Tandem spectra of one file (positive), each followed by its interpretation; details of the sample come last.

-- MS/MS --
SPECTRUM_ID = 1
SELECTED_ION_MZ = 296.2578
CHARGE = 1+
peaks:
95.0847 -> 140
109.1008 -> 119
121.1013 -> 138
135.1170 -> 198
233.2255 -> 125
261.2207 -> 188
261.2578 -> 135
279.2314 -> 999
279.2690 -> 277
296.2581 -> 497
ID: The ion is C18H34NO2+. (p = 0.98). It comes off at 90 s.
Peaks:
- 296.2581: C18H34NO2+ precursor
- 279.2314: C18H31O2+ (NH3 lost)
- 261.2207: C18H29O+ (H2O + NH3 lost)
- 233.2255: C17H29+ (CH5NO2 lost)
- 135.1170: C10H15+
- 121.1013: C9H13+
- 109.1008: C8H13+
- 95.0847: C7H11+

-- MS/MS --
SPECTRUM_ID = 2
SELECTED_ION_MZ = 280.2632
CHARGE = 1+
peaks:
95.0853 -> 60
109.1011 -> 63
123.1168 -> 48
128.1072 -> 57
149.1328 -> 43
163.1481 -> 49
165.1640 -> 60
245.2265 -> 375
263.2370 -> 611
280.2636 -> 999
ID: The ion is C18H34NO+. Class: Fatty Acyls. (p = 1.00). It comes off at 130 s.
Peaks:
- 280.2636: C18H34NO+ precursor
- 263.2370: C18H31O+ (NH3 lost)
- 245.2265: C18H29+ (H2O + NH3 lost)
- 165.1640: C12H21+
- 163.1481: C12H19+
- 149.1328: C11H17+
- 128.1072: C7H14NO+
- 123.1168: C9H15+
- 109.1011: C8H13+
- 95.0853: C7H11+

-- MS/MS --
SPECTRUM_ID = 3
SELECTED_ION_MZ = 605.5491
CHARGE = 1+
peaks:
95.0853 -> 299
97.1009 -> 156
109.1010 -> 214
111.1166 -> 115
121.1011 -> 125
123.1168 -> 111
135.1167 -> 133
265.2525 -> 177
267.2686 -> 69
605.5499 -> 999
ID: Ion C39H73O4+, likely [M+H-H2O]+ of C39H74O5; structure open. (p = 0.95). It comes off at 185 s.
Peaks:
- 605.5499: C39H73O4+ precursor
- 267.2686: C18H35O+
- 265.2525: C18H33O+
- 135.1167: C10H15+
- 123.1168: C9H15+
- 121.1011: C9H13+
- 111.1166: C8H15+
- 109.1010: C8H13+
- 97.1009: C7H13+
- 95.0853: C7H11+

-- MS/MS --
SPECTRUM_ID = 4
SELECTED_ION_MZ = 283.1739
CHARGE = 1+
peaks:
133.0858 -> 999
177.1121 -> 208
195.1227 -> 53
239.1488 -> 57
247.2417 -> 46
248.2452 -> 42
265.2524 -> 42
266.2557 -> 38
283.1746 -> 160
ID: C12H26O7, seen as [M+H]+; assigned to Hexaethylene glycol, OCCOCCOCCOCCOCCOCCO. (p = 0.94). It comes off at 187 s.
Structure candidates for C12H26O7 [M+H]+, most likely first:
- Hexaethylene glycol, OCCOCCOCCOCCOCCOCCO (94%)
- none of these (6%)
Peaks:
- 283.1746: C12H27O7+ precursor
- 239.1488: C10H23O6+ (C2H4O lost)
- 195.1227: C8H19O5+ (C4H8O2 lost)
- 177.1121: C8H17O4+
- 133.0858: C6H13O3+

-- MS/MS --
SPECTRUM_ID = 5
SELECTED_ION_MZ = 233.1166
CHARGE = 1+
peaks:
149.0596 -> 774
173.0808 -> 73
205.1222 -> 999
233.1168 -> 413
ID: The ion is C14H17O3+. (p = 1.00). It comes off at 198 s.
Peaks:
- 233.1168: C14H17O3+ precursor
- 205.1222: C13H17O2+ (CO lost)
- 149.0596: C9H9O2+ (C5H8O lost)

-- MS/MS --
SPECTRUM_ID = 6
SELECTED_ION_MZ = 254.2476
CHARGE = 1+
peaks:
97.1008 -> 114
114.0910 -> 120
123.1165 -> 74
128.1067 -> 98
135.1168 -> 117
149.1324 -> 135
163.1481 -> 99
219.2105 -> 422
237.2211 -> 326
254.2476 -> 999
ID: Ion C16H32NO+, likely [M+H]+ of C16H31NO; structure open. (p = 0.91). It comes off at 221 s.
Peaks:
- 254.2476: C16H32NO+ precursor
- 237.2211: C16H29O+ (NH3 lost)
- 219.2105: C16H27+ (H2O + NH3 lost)
- 135.1168: C10H15+
- 128.1067: C7H14NO+
- 123.1165: C9H15+
- 114.0910: C6H12NO+
- 97.1008: C7H13+

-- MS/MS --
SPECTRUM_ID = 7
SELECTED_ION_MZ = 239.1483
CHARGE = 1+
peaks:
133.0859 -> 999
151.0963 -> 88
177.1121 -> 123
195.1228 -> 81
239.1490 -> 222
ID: pentaethylene glycol, OCCOCCOCCOCCOCCO or a close isomer (C10H22O6, [M+H]+). Class: Organooxygen compounds. (p = 0.93). It comes off at 233 s.
Structure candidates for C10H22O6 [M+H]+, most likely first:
- pentaethylene glycol, OCCOCCOCCOCCOCCO (47%)
- none of these (53%)
Peaks:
- 239.1490: C10H23O6+ precursor
- 195.1228: C8H19O5+ (C2H4O lost)
- 177.1121: C8H17O4+ (C2H6O2 lost)
- 151.0963: C6H15O4+ (C4H8O2 lost)
- 133.0859: C6H13O3+

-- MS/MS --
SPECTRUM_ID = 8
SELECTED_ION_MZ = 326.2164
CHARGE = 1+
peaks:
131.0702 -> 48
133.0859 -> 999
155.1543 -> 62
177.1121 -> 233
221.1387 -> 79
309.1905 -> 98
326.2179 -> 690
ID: Ion C14H32NO7+, likely [M+NH4]+ of C14H28O7; structure open. (p = 0.95). It comes off at 245 s.
Structure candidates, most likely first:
- 21-Crown-7, C1COCCOCCOCCOCCOCCOCCO1 as [M+NH4]+ (50%)
- C=COCCOCCOCCOCCOCCOCCO as [M+NH4]+ (14%)
- 2-methyl-1,3,6,9,12,15,18-heptaoxacycloicosane, CC1OCCOCCOCCOCCOCCOCCO1 as [M+NH4]+ (5%)
- NCCOCCOCCOCCOCCOCCOCCO as [M+H]+ (4%)
- none of these (27%)
Peaks:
- 326.2179: C14H32NO7+ precursor
- 309.1905: C14H29O7+ (NH3 lost)
- 221.1387: C10H21O5+
- 177.1121: C8H17O4+
- 133.0859: C6H13O3+
- 131.0702: C6H11O3+

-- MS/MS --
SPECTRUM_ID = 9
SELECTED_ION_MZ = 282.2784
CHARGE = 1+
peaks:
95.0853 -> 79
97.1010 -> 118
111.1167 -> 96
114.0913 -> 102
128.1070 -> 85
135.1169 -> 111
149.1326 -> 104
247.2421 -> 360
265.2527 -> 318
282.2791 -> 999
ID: [M+H]+ of FA 18:1 amide, C18H35NO; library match, given at the level the spectrum supports. It comes off at 247 s.
Peaks:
- 282.2791: C18H36NO+ precursor
- 265.2527: C18H33O+ (NH3 lost)
- 247.2421: C18H31+ (H2O + NH3 lost)
- 149.1326: C11H17+
- 135.1169: C10H15+
- 128.1070: C7H14NO+
- 114.0913: C6H12NO+
- 111.1167: C8H15+
- 97.1010: C7H13+
- 95.0853: C7H11+

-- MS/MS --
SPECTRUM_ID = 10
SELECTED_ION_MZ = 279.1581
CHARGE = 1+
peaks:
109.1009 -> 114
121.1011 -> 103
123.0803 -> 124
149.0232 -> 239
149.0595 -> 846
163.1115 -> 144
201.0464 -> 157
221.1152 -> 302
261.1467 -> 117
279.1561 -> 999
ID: The ion is C16H23O4+. (p = 0.99). It comes off at 315 s.
Peaks:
- 279.1561: C16H23O4+ precursor
- 163.1115: C11H15O+
- 149.0595: C9H9O2+
- 149.0232: C8H5O3+
- 123.0803: C8H11O+
- 121.1011: C9H13+
- 109.1009: C8H13+

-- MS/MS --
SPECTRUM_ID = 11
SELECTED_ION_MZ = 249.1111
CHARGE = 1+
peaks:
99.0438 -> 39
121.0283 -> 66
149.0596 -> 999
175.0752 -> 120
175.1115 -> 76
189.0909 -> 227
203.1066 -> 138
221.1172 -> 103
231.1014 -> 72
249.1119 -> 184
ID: The ion is C14H17O4+. (p = 1.00). It comes off at 330 s.
Peaks:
- 249.1119: C14H17O4+ precursor
- 231.1014: C14H15O3+ (H2O lost)
- 221.1172: C13H17O3+ (CO lost)
- 203.1066: C13H15O2+ (CH2O2 lost)
- 189.0909: C12H13O2+ (C2H4O2 lost)
- 175.1115: C12H15O+ (C2H2O3 lost)
- 175.0752: C11H11O2+ (C3H6O2 lost)
- 149.0596: C9H9O2+
- 121.0283: C7H5O2+

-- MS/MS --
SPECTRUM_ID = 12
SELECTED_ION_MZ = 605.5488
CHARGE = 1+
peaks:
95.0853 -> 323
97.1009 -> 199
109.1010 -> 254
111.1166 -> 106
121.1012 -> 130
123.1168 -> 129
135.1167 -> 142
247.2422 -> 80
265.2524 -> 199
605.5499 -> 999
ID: The ion is C39H73O4+. Class: Glycerolipids. (p = 1.00). It comes off at 349 s.
Peaks:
- 605.5499: C39H73O4+ precursor
- 265.2524: C18H33O+
- 247.2422: C18H31+
- 135.1167: C10H15+
- 123.1168: C9H15+
- 121.1012: C9H13+
- 111.1166: C8H15+
- 109.1010: C8H13+
- 97.1009: C7H13+
- 95.0853: C7H11+

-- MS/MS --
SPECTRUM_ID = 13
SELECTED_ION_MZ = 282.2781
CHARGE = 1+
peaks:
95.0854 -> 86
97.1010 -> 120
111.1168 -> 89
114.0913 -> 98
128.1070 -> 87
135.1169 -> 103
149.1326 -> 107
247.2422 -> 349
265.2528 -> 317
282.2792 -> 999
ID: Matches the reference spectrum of FA 18:1 amide: C18H35NO, ion [M+H]+. It comes off at 371 s.
Peaks:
- 282.2792: C18H36NO+ precursor
- 265.2528: C18H33O+ (NH3 lost)
- 247.2422: C18H31+ (H2O + NH3 lost)
- 149.1326: C11H17+
- 135.1169: C10H15+
- 128.1070: C7H14NO+
- 114.0913: C6H12NO+
- 111.1168: C8H15+
- 97.1010: C7H13+
- 95.0854: C7H11+

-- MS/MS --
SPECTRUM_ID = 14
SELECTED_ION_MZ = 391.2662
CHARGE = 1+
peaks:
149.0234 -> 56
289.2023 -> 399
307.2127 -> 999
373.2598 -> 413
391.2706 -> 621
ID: Ion C21H35N4O3+, likely [M+H]+ of C21H34N4O3; structure open. (p = 0.93). It comes off at 375 s.
Structure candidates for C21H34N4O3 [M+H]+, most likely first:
- CCCCC(=O)Nc1cc(NC(=O)CCCC)c(NC(=O)CCCC)cc1N (in silico) (13%)
- CC(C)(C)C(=O)Nc1cc(NC(=O)C(C)(C)C)c(NC(=O)C(C)(C)C)cc1N (in silico) (5%)
- none of these (82%)
Peaks:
- 391.2706: C21H35N4O3+ precursor
- 373.2598: C21H33N4O2+ (H2O lost)
- 307.2127: C16H27N4O2+ (C5H8O lost)
- 289.2023: C16H25N4O+
- 149.0234: C8H5O3+

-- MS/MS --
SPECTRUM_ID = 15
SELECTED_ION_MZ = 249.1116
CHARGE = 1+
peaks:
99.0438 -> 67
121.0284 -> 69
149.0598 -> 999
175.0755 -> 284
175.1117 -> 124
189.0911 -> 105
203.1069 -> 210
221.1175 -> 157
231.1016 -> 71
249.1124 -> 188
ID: The ion is C14H17O4+. (p = 1.00). It comes off at 388 s.
Peaks:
- 249.1124: C14H17O4+ precursor
- 231.1016: C14H15O3+ (H2O lost)
- 221.1175: C13H17O3+ (CO lost)
- 203.1069: C13H15O2+ (CH2O2 lost)
- 189.0911: C12H13O2+ (C2H4O2 lost)
- 175.1117: C12H15O+ (C2H2O3 lost)
- 175.0755: C11H11O2+ (C3H6O2 lost)
- 149.0598: C9H9O2+
- 121.0284: C7H5O2+
- 99.0438: C5H7O2+

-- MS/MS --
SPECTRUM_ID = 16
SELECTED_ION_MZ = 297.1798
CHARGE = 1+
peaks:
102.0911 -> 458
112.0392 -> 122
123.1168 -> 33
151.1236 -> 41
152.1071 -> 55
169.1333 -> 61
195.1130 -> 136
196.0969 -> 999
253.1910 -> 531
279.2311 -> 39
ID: The ion is C15H25N2O4+. (p = 0.98). It comes off at 390 s.
Peaks:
- 253.1910: C14H25N2O2+ (CO2 lost)
- 196.0969: C10H14NO3+
- 195.1130: C10H15N2O2+
- 169.1333: C9H17N2O+
- 152.1071: C9H14NO+
- 151.1236: C9H15N2+
- 112.0392: C5H6NO2+
- 102.0911: C5H12NO+

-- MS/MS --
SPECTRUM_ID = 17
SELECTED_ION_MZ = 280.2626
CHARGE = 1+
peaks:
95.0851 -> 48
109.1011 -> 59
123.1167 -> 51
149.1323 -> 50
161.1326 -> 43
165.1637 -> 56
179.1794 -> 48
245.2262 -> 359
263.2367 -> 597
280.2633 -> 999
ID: The ion is C18H34NO+. Class: Fatty Acyls. (p = 1.00). It comes off at 395 s.
Peaks:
- 280.2633: C18H34NO+ precursor
- 263.2367: C18H31O+ (NH3 lost)
- 245.2262: C18H29+ (H2O + NH3 lost)
- 179.1794: C13H23+
- 165.1637: C12H21+
- 149.1323: C11H17+
- 123.1167: C9H15+
- 109.1011: C8H13+
- 95.0851: C7H11+

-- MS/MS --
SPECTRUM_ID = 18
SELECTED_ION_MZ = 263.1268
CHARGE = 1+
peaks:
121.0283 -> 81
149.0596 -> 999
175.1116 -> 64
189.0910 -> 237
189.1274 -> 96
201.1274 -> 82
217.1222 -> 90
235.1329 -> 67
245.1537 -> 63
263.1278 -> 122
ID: The ion is C15H19O4+. (p = 1.00). It comes off at 402 s.
Peaks:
- 263.1278: C15H19O4+ precursor
- 235.1329: C14H19O3+ (CO lost)
- 217.1222: C14H17O2+ (CH2O2 lost)
- 201.1274: C14H17O+ (CH2O3 lost)
- 189.1274: C13H17O+ (C2H2O3 lost)
- 189.0910: C12H13O2+ (C3H6O2 lost)
- 175.1116: C12H15O+ (C3H4O3 lost)
- 149.0596: C9H9O2+
- 121.0283: C7H5O2+

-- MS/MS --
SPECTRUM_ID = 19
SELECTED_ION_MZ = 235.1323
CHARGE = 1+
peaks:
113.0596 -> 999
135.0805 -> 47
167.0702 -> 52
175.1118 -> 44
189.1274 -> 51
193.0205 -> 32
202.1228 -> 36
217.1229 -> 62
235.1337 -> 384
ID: The ion is C14H19O3+. (p = 0.99). It comes off at 411 s.
Peaks:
- 235.1337: C14H19O3+ precursor
- 217.1229: C14H17O2+ (H2O lost)
- 189.1274: C13H17O+ (CH2O2 lost)
- 175.1118: C12H15O+ (C2H4O2 lost)
- 167.0702: C9H11O3+ (C5H8 lost)
- 135.0805: C9H11O+
- 113.0596: C6H9O2+

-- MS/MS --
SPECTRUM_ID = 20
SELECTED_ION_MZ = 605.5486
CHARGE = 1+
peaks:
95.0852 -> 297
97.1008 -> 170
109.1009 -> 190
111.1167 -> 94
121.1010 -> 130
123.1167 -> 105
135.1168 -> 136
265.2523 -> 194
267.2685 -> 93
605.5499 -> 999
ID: Ion C39H73O4+, likely [M+H-H2O]+ of C39H74O5; structure open. (p = 0.94). It comes off at 413 s.
Peaks:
- 605.5499: C39H73O4+ precursor
- 267.2685: C18H35O+
- 265.2523: C18H33O+
- 135.1168: C10H15+
- 123.1167: C9H15+
- 121.1010: C9H13+
- 111.1167: C8H15+
- 109.1009: C8H13+
- 97.1008: C7H13+
- 95.0852: C7H11+

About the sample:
Species: Homo sapiens
Instrument: LTQ Orbitrap Velos
Preparation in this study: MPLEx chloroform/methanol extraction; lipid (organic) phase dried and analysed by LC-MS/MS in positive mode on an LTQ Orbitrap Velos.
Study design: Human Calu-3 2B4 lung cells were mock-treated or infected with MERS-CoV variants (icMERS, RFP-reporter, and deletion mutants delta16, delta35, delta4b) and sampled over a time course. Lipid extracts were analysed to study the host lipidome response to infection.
Material: Calu-3 2B4 cells
Treatment: MERS-CoV expressing RFP infection
Method: lipidomics, positive mode
Time: 0 hours
Study: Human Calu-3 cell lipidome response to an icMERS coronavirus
